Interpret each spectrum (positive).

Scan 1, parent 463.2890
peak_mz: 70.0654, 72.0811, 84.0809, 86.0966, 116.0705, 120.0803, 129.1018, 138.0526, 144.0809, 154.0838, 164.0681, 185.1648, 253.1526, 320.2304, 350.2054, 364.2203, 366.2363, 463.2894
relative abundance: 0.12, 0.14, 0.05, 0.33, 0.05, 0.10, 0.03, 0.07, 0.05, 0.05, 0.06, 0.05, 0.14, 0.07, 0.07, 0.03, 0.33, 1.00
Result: C22H40N4NaO5+; most likely C22H40N4O5 as [M+Na]+. No structure assigned. Retention time: 3.1 min.
Peak formulas, by exact mass: m/z 463.2894 C22H40N4NaO5+ (precursor) | m/z 366.2363 C17H33N3NaO4+ (loss of C5H7NO) | m/z 364.2203 C17H31N3NaO4+ (loss of C5H9NO) | m/z 350.2054 C16H29N3NaO4+ | m/z 320.2304 C16H31N3NaO2+ | m/z 253.1526 C11H22N2NaO3+ | m/z 185.1648 C10H21N2O+ | m/z 164.0681 C7H11NNaO2+ | m/z 154.0838 C6H13NNaO2+ | m/z 144.0809 C10H10N+ | m/z 138.0526 C5H9NNaO2+ | m/z 129.1018 C6H13N2O+ | m/z 120.0803 C8H10N+ | m/z 116.0705 C5H10NO2+ | m/z 86.0966 C5H12N+ | m/z 84.0809 C5H10N+ | m/z 72.0811 C4H10N+ | m/z 70.0654 C4H8N+

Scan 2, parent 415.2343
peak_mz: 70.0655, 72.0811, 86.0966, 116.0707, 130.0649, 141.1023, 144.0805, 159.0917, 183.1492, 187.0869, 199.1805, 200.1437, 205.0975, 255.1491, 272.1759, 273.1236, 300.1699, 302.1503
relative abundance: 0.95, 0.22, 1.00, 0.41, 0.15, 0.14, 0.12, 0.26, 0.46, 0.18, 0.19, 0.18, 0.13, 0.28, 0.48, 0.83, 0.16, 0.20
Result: C22H31N4O4+; most likely C22H30N4O4 as [M+H]+. No structure assigned. Retention time: 3.2 min.
Peak formulas, by exact mass: m/z 302.1503 C16H20N3O3+ | m/z 300.1699 C17H22N3O2+ | m/z 273.1236 C15H17N2O3+ | m/z 272.1759 C16H22N3O+ | m/z 255.1491 C16H19N2O+ | m/z 205.0975 C11H13N2O2+ | m/z 200.1437 C14H18N+ | m/z 199.1805 C11H23N2O+ | m/z 187.0869 C11H11N2O+ | m/z 183.1492 C10H19N2O+ | m/z 159.0917 C10H11N2+ | m/z 144.0805 C10H10N+ | m/z 141.1023 C7H13N2O+ | m/z 130.0649 C9H8N+ | m/z 116.0707 C5H10NO2+ | m/z 86.0966 C5H12N+ | m/z 72.0811 C4H10N+ | m/z 70.0655 C4H8N+
Chance of each structure for C22H30N4O4 [M+H]+: CCC(C)C(NC(=O)C1CCCN1)C(=O)NC(Cc1c[nH]c2ccccc12)C(=O)O (0.10) | something else (0.90)

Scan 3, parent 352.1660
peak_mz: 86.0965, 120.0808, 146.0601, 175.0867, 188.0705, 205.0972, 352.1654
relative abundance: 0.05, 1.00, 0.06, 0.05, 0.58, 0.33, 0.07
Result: Putatively H-phe-trp-oh (C20H21N3O3, [M+H]+): NC(Cc1ccccc1)C(=O)NC(Cc1c[nH]c2ccccc12)C(=O)O. Retention time: 3.1 min.
Peak formulas, by exact mass: m/z 352.1654 C20H22N3O3+ (precursor) | m/z 205.0972 C11H13N2O2+ (*NC(Cc1c[nH]c2ccccc12)C(=O)O) | m/z 188.0705 C11H10NO2+ (*C(Cc1c[nH]c2ccccc12)C(=O)O) | m/z 175.0867 C10H11N2O+ | m/z 146.0601 C9H8NO+ | m/z 120.0808 C8H10N+ phenylalanine immonium

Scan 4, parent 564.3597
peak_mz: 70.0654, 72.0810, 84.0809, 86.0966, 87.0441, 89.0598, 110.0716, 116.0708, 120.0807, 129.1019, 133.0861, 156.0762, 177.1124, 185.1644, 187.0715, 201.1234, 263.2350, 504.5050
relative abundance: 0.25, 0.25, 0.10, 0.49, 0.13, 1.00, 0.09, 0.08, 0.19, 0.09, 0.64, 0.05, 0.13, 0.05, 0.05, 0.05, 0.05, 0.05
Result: Ion formula C24H54NO13+; adduct and structure open. Likely class: Organooxygen compounds. Retention time: 3.0 min.
Peak formulas, by exact mass: m/z 177.1124 C8H17O4+ | m/z 133.0861 C6H13O3+ | m/z 89.0598 C4H9O2+ | m/z 87.0441 C4H7O2+

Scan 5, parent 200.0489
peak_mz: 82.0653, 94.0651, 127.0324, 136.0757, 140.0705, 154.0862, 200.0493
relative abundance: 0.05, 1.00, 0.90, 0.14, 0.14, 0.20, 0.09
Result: Best formula C7H9N3O2S as [M+H]+; not identified further. Retention time: 3.3 min.
Peak formulas, by exact mass: m/z 200.0493 C7H10N3O2S+ (precursor) | m/z 140.0705 C7H10NO2+ (loss of N2S) | m/z 127.0324 C5H7N2S+ (loss of C2H3NO2) | m/z 94.0651 C6H8N+ | m/z 82.0653 C5H8N+

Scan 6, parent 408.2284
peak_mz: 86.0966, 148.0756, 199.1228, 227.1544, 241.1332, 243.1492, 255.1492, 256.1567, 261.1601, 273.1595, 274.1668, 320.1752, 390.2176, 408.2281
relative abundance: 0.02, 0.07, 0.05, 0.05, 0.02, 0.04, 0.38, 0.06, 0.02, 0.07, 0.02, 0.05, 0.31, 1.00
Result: C24H30N3O3+; most likely C24H29N3O3 as [M+H]+. No structure assigned. Retention time: 3.2 min.
Peak formulas, by exact mass: m/z 408.2281 C24H30N3O3+ (precursor) | m/z 390.2176 C24H28N3O2+ (loss of H2O) | m/z 320.1752 C20H22N3O+ (loss of C4H8O2) | m/z 273.1595 C16H21N2O2+ | m/z 261.1601 C15H21N2O2+ | m/z 256.1567 C16H20N2O+• | m/z 255.1492 C16H19N2O+ | m/z 243.1492 C15H19N2O+ | m/z 241.1332 C15H17N2O+ | m/z 227.1544 C15H19N2+ | m/z 199.1228 C13H15N2+ | m/z 148.0756 C9H10NO+ | m/z 86.0966 C5H12N+

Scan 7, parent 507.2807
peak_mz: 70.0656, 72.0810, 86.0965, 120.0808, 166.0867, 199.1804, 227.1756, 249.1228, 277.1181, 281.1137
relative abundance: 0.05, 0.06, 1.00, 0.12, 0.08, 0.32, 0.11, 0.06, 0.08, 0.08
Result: C25H39N4O7+; most likely C25H38N4O7 as [M+H]+. No structure assigned. Retention time: 3.3 min.
Peak formulas, by exact mass: m/z 281.1137 C13H17N2O5+ | m/z 277.1181 C14H17N2O4+ | m/z 249.1228 C13H17N2O3+ | m/z 227.1756 C12H23N2O2+ | m/z 199.1804 C11H23N2O+ | m/z 166.0867 C9H12NO2+ | m/z 120.0808 C8H10N+ | m/z 86.0965 C5H12N+ | m/z 72.0810 C4H10N+ | m/z 70.0656 C4H8N+

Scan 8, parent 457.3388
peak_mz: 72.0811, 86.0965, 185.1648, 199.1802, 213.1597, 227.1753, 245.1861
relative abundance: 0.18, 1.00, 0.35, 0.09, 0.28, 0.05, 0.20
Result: C23H45N4O5+; most likely C23H44N4O5 as [M+H]+. No structure assigned. Retention time: 3.4 min.
Peak formulas, by exact mass: m/z 245.1861 C12H25N2O3+ | m/z 227.1753 C12H23N2O2+ | m/z 213.1597 C11H21N2O2+ | m/z 199.1802 C11H23N2O+ | m/z 185.1648 C10H21N2O+ | m/z 86.0965 C5H12N+ | m/z 72.0811 C4H10N+

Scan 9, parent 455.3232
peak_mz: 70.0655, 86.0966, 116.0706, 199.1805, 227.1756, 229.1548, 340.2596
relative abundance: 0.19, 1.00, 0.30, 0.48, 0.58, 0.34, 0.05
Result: C23H43N4O5+; most likely C23H42N4O5 as [M+H]+. No structure assigned. Retention time: 3.3 min.
Peak formulas, by exact mass: m/z 340.2596 C18H34N3O3+ | m/z 229.1548 C11H21N2O3+ | m/z 227.1756 C12H23N2O2+ | m/z 199.1805 C11H23N2O+ | m/z 116.0706 C5H10NO2+ | m/z 86.0966 C5H12N+ | m/z 70.0655 C4H8N+

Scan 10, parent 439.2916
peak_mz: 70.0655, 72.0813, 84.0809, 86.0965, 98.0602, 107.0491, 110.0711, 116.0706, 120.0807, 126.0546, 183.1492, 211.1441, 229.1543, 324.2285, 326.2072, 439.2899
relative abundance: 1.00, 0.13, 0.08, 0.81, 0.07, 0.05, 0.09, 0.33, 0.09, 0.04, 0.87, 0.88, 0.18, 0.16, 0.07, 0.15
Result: C22H39N4O5+; most likely C22H38N4O5 as [M+H]+. No structure assigned. Retention time: 3.1 min.
Peak formulas, by exact mass: m/z 439.2899 C22H39N4O5+ (precursor) | m/z 326.2072 C16H28N3O4+ | m/z 324.2285 C17H30N3O3+ | m/z 229.1543 C11H21N2O3+ | m/z 211.1441 C11H19N2O2+ | m/z 183.1492 C10H19N2O+ | m/z 126.0546 C6H8NO2+ | m/z 120.0807 C8H10N+ | m/z 116.0706 C5H10NO2+ | m/z 110.0711 C5H8N3+ | m/z 107.0491 C7H7O+ | m/z 98.0602 C5H8NO+ | m/z 86.0965 C5H12N+ | m/z 84.0809 C5H10N+ | m/z 72.0813 C4H10N+ | m/z 70.0655 C4H8N+
Chance of each structure for C22H38N4O5 [M+H]+: CC(C)CC(N)C(=O)N1CCCC1C(=O)N1CCCC1C(=O)NC(CC(C)C)C(=O)O (0.04) | CCC(C)C(NC(=O)C1CCCN1C(=O)C1CCCN1C(=O)C(N)CC(C)C)C(=O)O (in silico) (0.04) | CCC(C)C(N)C(=O)N1CCCC1C(=O)N1CCCC1C(=O)NC(C(=O)O)C(C)CC (in silico) (0.03) | CCC(C)C(N)C(=O)N1CCCC1C(=O)N1CCCC1C(=O)NC(CC(C)C)C(=O)O (in silico) (0.03) | something else (0.86)

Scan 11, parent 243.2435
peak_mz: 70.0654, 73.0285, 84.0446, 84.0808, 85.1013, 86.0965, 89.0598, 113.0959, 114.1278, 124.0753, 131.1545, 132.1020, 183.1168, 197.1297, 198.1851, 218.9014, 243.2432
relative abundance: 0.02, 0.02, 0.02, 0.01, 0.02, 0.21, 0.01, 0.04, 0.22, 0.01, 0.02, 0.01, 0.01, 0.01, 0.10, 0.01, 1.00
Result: C14H31N2O+; most likely C14H30N2O as [M+H]+. No structure assigned. Retention time: 3.2 min.
Peak formulas, by exact mass: m/z 243.2432 C14H31N2O+ (precursor) | m/z 198.1851 C12H24NO+ (loss of C2H7N) | m/z 131.1545 C7H19N2+ | m/z 114.1278 C7H16N+ | m/z 113.0959 C7H13O+ | m/z 86.0965 C5H12N+ | m/z 85.1013 C6H13+ | m/z 84.0808 C5H10N+ | m/z 84.0446 C4H6NO+ | m/z 70.0654 C4H8N+

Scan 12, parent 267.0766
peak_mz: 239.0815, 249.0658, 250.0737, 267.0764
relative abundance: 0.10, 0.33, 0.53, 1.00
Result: C15H11N2O3+; most likely C15H10N2O3 as [M+H]+. No structure assigned. Retention time: 3.4 min.
Peak formulas, by exact mass: m/z 267.0764 C15H11N2O3+ (precursor) | m/z 250.0737 C15H10N2O2+• | m/z 249.0658 C15H9N2O2+ (loss of H2O) | m/z 239.0815 C14H11N2O2+ (loss of CO)
Chance of each structure for C15H10N2O3 [M+H]+: COc1ccc2c3cc[n+]([O-])c4ccc(=O)n(c2c1)c34 (0.04) | 2,12-dihydroxybenzimidazolo[2,1-a]isoquinolin-3-one, O=c1cc2ccn3c4ccccc4n(O)c3c-2cc1O (0.04) | [O-][n+]1c2c(O)cccc2cc2c1c1ccccc1n2O (in silico) (0.03) | something else (0.89)

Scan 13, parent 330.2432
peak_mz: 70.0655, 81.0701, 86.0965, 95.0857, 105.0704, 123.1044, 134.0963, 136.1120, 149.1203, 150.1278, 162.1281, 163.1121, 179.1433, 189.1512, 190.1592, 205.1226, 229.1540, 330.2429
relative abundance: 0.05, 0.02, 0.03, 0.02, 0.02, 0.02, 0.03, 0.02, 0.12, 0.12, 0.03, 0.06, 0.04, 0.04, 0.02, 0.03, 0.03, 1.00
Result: C21H32NO2+; most likely C21H31NO2 as [M+H]+. No structure assigned. Retention time: 3.5 min.
Peak formulas, by exact mass: m/z 330.2429 C21H32NO2+ (precursor) | m/z 205.1226 C13H17O2+ | m/z 190.1592 C13H20N+ | m/z 189.1512 C13H19N+• | m/z 179.1433 C12H19O+ | m/z 163.1121 C11H15O+ | m/z 162.1281 C11H16N+ | m/z 150.1278 C10H16N+ | m/z 149.1203 C10H15N+• | m/z 136.1120 C9H14N+ | m/z 134.0963 C9H12N+ | m/z 105.0704 C8H9+ | m/z 95.0857 C7H11+ | m/z 86.0965 C5H12N+ | m/z 81.0701 C6H9+ | m/z 70.0655 C4H8N+
Chance of each structure for C21H31NO2 [M+H]+: CC1CN2CC3CCCC4=C(CCO)CCC45C(=O)C1CC2C35C (0.10) | something else (0.90)

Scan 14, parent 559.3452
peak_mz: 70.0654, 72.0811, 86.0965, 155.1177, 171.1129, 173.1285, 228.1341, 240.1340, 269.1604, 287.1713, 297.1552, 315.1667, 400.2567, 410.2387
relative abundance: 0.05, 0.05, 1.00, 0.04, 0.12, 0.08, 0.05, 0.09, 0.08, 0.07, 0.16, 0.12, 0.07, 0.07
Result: C25H47N6O8+; most likely C25H46N6O8 as [M+H]+. No structure assigned. Retention time: 3.1 min.
Peak formulas, by exact mass: m/z 410.2387 C19H32N5O5+ | m/z 315.1667 C13H23N4O5+ | m/z 287.1713 C12H23N4O4+ | m/z 240.1340 C11H18N3O3+ | m/z 228.1341 C10H18N3O3+ | m/z 173.1285 C8H17N2O2+ | m/z 171.1129 C8H15N2O2+ | m/z 155.1177 C8H15N2O+ | m/z 86.0965 C5H12N+ | m/z 72.0811 C4H10N+ | m/z 70.0654 C4H8N+

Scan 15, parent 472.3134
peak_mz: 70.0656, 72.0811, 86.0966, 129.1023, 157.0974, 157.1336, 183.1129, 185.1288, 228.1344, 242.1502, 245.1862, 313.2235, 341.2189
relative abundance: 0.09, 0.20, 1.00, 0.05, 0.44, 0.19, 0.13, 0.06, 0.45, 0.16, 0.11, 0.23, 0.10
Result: C22H42N5O6+; most likely C22H41N5O6 as [M+H]+. No structure assigned. Retention time: 3.0 min.
Peak formulas, by exact mass: m/z 341.2189 C16H29N4O4+ | m/z 313.2235 C15H29N4O3+ | m/z 245.1862 C12H25N2O3+ | m/z 242.1502 C11H20N3O3+ | m/z 228.1344 C10H18N3O3+ | m/z 185.1288 C9H17N2O2+ | m/z 183.1129 C9H15N2O2+ | m/z 157.1336 C8H17N2O+ | m/z 157.0974 C7H13N2O2+ | m/z 129.1023 C6H13N2O+ | m/z 86.0966 C5H12N+ | m/z 72.0811 C4H10N+ | m/z 70.0656 C4H8N+

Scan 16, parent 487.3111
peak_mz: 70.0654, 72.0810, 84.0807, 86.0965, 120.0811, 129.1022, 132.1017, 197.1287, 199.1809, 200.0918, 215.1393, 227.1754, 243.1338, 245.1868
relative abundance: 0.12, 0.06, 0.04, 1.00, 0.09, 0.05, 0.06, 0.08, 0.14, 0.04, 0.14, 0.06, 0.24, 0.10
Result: Ion formula C23H43N4O7+; adduct and structure open. Retention time: 3.3 min.
Peak formulas, by exact mass: m/z 245.1868 C12H25N2O3+ | m/z 243.1338 C11H19N2O4+ | m/z 227.1754 C12H23N2O2+ | m/z 215.1393 C10H19N2O3+ | m/z 200.0918 C9H14NO4+ | m/z 199.1809 C11H23N2O+ | m/z 197.1287 C10H17N2O2+ | m/z 132.1017 C6H14NO2+ | m/z 129.1022 C6H13N2O+ | m/z 120.0811 C8H10N+ | m/z 86.0965 C5H12N+ | m/z 84.0807 C5H10N+ | m/z 72.0810 C4H10N+ | m/z 70.0654 C4H8N+

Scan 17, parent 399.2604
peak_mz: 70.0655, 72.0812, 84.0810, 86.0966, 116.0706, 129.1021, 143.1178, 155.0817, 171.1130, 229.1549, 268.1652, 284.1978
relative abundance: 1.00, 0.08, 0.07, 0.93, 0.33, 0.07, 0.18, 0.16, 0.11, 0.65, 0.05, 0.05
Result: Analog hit: diprotin A | CCC(C)C(N)C(=O)N1CCCC1C(=O)NC(C(=O)O)C(C)CC | [M+H]+ | delta +57.0215 | +C2H3NO. Likely C19H34N4O5, observed as [M+H]+. The link is tentative. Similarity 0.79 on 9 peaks. Retention time: 3.0 min.
Peak formulas, by exact mass: m/z 268.1652 C13H22N3O3+ | m/z 229.1549 C11H21N2O3+ | m/z 155.0817 C7H11N2O2+ | m/z 143.1178 C7H15N2O+ | m/z 129.1021 C6H13N2O+ | m/z 116.0706 C5H10NO2+ | m/z 86.0966 C5H12N+ | m/z 84.0810 C5H10N+ | m/z 72.0812 C4H10N+ | m/z 70.0655 C4H8N+

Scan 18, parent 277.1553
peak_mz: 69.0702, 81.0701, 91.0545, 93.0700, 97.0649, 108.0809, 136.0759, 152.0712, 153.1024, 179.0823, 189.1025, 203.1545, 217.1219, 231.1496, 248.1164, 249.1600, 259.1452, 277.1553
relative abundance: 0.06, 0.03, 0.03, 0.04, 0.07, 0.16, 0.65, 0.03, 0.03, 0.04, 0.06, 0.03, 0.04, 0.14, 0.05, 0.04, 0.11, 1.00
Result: C15H21N2O3+; most likely C15H20N2O3 as [M+H]+. No structure assigned. Retention time: 3.5 min.
Peak formulas, by exact mass: m/z 277.1553 C15H21N2O3+ (precursor) | m/z 259.1452 C15H19N2O2+ (loss of H2O) | m/z 249.1600 C14H21N2O2+ (loss of CO) | m/z 231.1496 C14H19N2O+ (loss of CH2O2) | m/z 217.1219 C14H17O2+ (loss of CH4N2O) | m/z 203.1545 C13H19N2+ (loss of C2H2O3) | m/z 189.1025 C11H13N2O+ (loss of C4H8O2) | m/z 179.0823 C9H11N2O2+ (loss of C6H10O) | m/z 153.1024 C8H13N2O+ | m/z 152.0712 C8H10NO2+ | m/z 136.0759 C8H10NO+ | m/z 108.0809 C7H10N+ | m/z 97.0649 C6H9O+ | m/z 93.0700 C7H9+ | m/z 91.0545 C7H7+ | m/z 81.0701 C6H9+ | m/z 69.0702 C5H9+

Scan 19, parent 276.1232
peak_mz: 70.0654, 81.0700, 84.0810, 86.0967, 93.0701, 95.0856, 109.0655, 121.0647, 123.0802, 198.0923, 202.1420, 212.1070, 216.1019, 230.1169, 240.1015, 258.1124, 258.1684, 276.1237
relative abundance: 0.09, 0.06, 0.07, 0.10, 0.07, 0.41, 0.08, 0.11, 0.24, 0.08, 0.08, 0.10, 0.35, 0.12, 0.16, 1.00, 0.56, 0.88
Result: Ion formula C15H18NO4+; adduct and structure open. Retention time: 3.3 min.
Peak formulas, by exact mass: m/z 276.1237 C15H18NO4+ (precursor) | m/z 258.1124 C15H16NO3+ (loss of H2O) | m/z 240.1015 C15H14NO2+ (loss of 2 H2O) | m/z 230.1169 C14H16NO2+ (loss of CH2O2) | m/z 216.1019 C13H14NO2+ (loss of C2H4O2) | m/z 212.1070 C14H14NO+ (loss of CH2O2 + H2O) | m/z 198.0923 C13H12NO+ (loss of C2H6O3) | m/z 123.0802 C8H11O+ | m/z 121.0647 C8H9O+ | m/z 109.0655 C7H9O+ | m/z 95.0856 C7H11+ | m/z 93.0701 C7H9+ | m/z 86.0967 C5H12N+ | m/z 84.0810 C5H10N+ | m/z 81.0700 C6H9+ | m/z 70.0654 C4H8N+

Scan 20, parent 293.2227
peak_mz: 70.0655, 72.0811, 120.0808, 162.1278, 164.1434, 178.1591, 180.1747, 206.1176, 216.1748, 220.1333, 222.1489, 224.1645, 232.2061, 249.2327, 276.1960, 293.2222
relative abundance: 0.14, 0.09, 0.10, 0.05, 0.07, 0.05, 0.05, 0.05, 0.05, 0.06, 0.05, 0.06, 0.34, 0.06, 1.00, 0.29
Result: C17H29N2O2+; most likely C17H28N2O2 as [M+H]+. No structure assigned. Retention time: 3.4 min.
Peak formulas, by exact mass: m/z 293.2222 C17H29N2O2+ (precursor) | m/z 276.1960 C17H26NO2+ (loss of NH3) | m/z 249.2327 C16H29N2+ (loss of CO2) | m/z 232.2061 C16H26N+ (loss of CH3NO2) | m/z 224.1645 C13H22NO2+ (loss of C4H7N) | m/z 222.1489 C13H20NO2+ (loss of C4H9N) | m/z 220.1333 C13H18NO2+ (loss of C4H11N) | m/z 216.1748 C15H22N+ (loss of C2H7NO2) | m/z 206.1176 C12H16NO2+ (loss of C5H13N) | m/z 180.1747 C12H22N+ | m/z 178.1591 C12H20N+ | m/z 164.1434 C11H18N+ | m/z 162.1278 C11H16N+ | m/z 120.0808 C8H10N+ | m/z 72.0811 C4H10N+ | m/z 70.0655 C4H8N+

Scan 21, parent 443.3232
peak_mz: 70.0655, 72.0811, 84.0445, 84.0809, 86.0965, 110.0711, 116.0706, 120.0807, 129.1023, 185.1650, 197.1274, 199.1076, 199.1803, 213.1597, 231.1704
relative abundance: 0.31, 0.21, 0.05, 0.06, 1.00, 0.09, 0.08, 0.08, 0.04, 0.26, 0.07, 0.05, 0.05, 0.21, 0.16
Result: C22H43N4O5+; most likely C22H42N4O5 as [M+H]+. No structure assigned. Retention time: 3.1 min.
Peak formulas, by exact mass: m/z 231.1704 C11H23N2O3+ | m/z 213.1597 C11H21N2O2+ | m/z 199.1803 C11H23N2O+ | m/z 199.1076 C9H15N2O3+ | m/z 185.1650 C10H21N2O+ | m/z 129.1023 C6H13N2O+ | m/z 120.0807 C8H10N+ | m/z 116.0706 C5H10NO2+ | m/z 110.0711 C5H8N3+ | m/z 86.0965 C5H12N+ | m/z 84.0809 C5H10N+ | m/z 84.0445 C4H6NO+ | m/z 72.0811 C4H10N+ | m/z 70.0655 C4H8N+

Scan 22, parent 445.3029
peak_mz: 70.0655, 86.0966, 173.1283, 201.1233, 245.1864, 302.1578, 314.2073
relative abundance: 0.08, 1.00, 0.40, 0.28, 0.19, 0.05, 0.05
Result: C21H41N4O6+; most likely C21H40N4O6 as [M+H]+. No structure assigned. Retention time: 3.3 min.
Peak formulas, by exact mass: m/z 314.2073 C15H28N3O4+ | m/z 245.1864 C12H25N2O3+ | m/z 201.1233 C9H17N2O3+ | m/z 173.1283 C8H17N2O2+ | m/z 86.0966 C5H12N+ | m/z 70.0655 C4H8N+

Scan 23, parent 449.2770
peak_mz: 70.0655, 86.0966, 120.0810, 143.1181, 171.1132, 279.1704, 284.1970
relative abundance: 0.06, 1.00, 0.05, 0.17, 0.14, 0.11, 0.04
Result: C23H37N4O5+; most likely C23H36N4O5 as [M+H]+. No structure assigned. Retention time: 3.5 min.
Peak formulas, by exact mass: m/z 284.1970 C14H26N3O3+ | m/z 279.1704 C15H23N2O3+ | m/z 171.1132 C8H15N2O2+ | m/z 143.1181 C7H15N2O+ | m/z 120.0810 C8H10N+ | m/z 86.0966 C5H12N+ | m/z 70.0655 C4H8N+

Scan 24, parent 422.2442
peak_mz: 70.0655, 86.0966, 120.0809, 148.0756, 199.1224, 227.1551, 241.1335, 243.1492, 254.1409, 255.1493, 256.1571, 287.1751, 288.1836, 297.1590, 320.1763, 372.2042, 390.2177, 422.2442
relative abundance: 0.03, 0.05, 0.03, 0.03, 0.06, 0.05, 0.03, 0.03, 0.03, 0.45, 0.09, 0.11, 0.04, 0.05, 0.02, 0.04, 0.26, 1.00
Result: C25H32N3O3+; most likely C25H31N3O3 as [M+H]+. No structure assigned. Retention time: 3.4 min.
Peak formulas, by exact mass: m/z 422.2442 C25H32N3O3+ (precursor) | m/z 390.2177 C24H28N3O2+ (loss of CH4O) | m/z 320.1763 C20H22N3O+ | m/z 297.1590 C18H21N2O2+ | m/z 287.1751 C17H23N2O2+ | m/z 256.1571 C16H20N2O+• | m/z 255.1493 C16H19N2O+ | m/z 243.1492 C15H19N2O+ | m/z 241.1335 C15H17N2O+ | m/z 227.1551 C15H19N2+ | m/z 199.1224 C13H15N2+ | m/z 148.0756 C9H10NO+ | m/z 120.0809 C8H10N+ | m/z 86.0966 C5H12N+ | m/z 70.0655 C4H8N+

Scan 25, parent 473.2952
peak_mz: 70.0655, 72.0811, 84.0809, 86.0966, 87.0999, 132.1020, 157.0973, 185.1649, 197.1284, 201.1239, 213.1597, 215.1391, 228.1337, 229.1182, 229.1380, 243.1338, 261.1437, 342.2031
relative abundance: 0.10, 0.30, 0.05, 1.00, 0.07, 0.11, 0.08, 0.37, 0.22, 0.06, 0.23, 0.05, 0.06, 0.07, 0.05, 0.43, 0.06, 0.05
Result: C22H41N4O7+; most likely C22H40N4O7 as [M+H]+. No structure assigned. Retention time: 3.0 min.
Peak formulas, by exact mass: m/z 342.2031 C16H28N3O5+ | m/z 261.1437 C11H21N2O5+ | m/z 243.1338 C11H19N2O4+ | m/z 229.1182 C10H17N2O4+ | m/z 228.1337 C10H18N3O3+ | m/z 215.1391 C10H19N2O3+ | m/z 213.1597 C11H21N2O2+ | m/z 201.1239 C9H17N2O3+ | m/z 197.1284 C10H17N2O2+ | m/z 185.1649 C10H21N2O+ | m/z 157.0973 C7H13N2O2+ | m/z 132.1020 C6H14NO2+ | m/z 86.0966 C5H12N+ | m/z 84.0809 C5H10N+ | m/z 72.0811 C4H10N+ | m/z 70.0655 C4H8N+

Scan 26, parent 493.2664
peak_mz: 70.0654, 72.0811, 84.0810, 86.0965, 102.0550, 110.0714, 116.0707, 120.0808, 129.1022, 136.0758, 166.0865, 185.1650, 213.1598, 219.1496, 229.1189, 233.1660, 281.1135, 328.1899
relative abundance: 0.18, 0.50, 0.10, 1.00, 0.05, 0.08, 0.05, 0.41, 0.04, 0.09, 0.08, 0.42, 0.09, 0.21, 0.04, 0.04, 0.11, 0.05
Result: C24H37N4O7+; most likely C24H36N4O7 as [M+H]+. No structure assigned. Retention time: 3.1 min.
Peak formulas, by exact mass: m/z 328.1899 C20H26NO3+ | m/z 281.1135 C13H17N2O5+ | m/z 229.1189 C10H17N2O4+ | m/z 219.1496 C13H19N2O+ | m/z 213.1598 C11H21N2O2+ | m/z 185.1650 C10H21N2O+ | m/z 166.0865 C9H12NO2+ | m/z 136.0758 C8H10NO+ | m/z 129.1022 C6H13N2O+ | m/z 120.0808 C8H10N+ | m/z 116.0707 C5H10NO2+ | m/z 110.0714 C5H8N3+ | m/z 102.0550 C4H8NO2+ | m/z 86.0965 C5H12N+ | m/z 84.0810 C5H10N+ | m/z 72.0811 C4H10N+ | m/z 70.0654 C4H8N+
Chance of each structure for C24H36N4O7 [M+H]+: CC(C)CC(NC(=O)C(N)C(C)C)C(=O)NC(CC(=O)O)C(=O)NC(Cc1ccccc1)C(=O)O (in silico) (0.15) | something else (0.85)

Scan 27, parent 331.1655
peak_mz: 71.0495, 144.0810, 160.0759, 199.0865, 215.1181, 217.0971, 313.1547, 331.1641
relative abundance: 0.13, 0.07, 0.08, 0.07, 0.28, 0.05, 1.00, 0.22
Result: C18H23N2O4+; most likely C18H22N2O4 as [M+H]+. No structure assigned. Retention time: 3.3 min.
Peak formulas, by exact mass: m/z 331.1641 C18H23N2O4+ (precursor) | m/z 313.1547 C18H21N2O3+ (loss of H2O) | m/z 217.0971 C12H13N2O2+ | m/z 215.1181 C13H15N2O+ | m/z 199.0865 C12H11N2O+ | m/z 160.0759 C10H10NO+ | m/z 144.0810 C10H10N+ | m/z 71.0495 C4H7O+

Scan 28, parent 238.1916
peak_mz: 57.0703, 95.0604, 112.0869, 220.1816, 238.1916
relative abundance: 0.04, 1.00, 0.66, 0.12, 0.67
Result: C13H24N3O+; most likely C13H23N3O as [M+H]+. No structure assigned. Likely class: Fatty Acyls. Retention time: 3.4 min.
Peak formulas, by exact mass: m/z 238.1916 C13H24N3O+ (precursor) | m/z 220.1816 C13H22N3+ (loss of H2O) | m/z 112.0869 C5H10N3+ | m/z 95.0604 C5H7N2+ | m/z 57.0703 C4H9+

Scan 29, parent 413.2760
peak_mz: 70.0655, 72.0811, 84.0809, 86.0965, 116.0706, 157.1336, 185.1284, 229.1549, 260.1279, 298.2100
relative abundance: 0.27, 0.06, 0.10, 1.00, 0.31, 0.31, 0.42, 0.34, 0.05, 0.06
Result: C20H37N4O5+; most likely C20H36N4O5 as [M+H]+. No structure assigned. Retention time: 3.0 min.
Peak formulas, by exact mass: m/z 229.1549 C11H21N2O3+ | m/z 185.1284 C9H17N2O2+ | m/z 157.1336 C8H17N2O+ | m/z 116.0706 C5H10NO2+ | m/z 86.0965 C5H12N+ | m/z 84.0809 C5H10N+ | m/z 72.0811 C4H10N+ | m/z 70.0655 C4H8N+

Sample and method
Source given for the study: environmental samples
Mass spectrometer: Q Exactive
Method: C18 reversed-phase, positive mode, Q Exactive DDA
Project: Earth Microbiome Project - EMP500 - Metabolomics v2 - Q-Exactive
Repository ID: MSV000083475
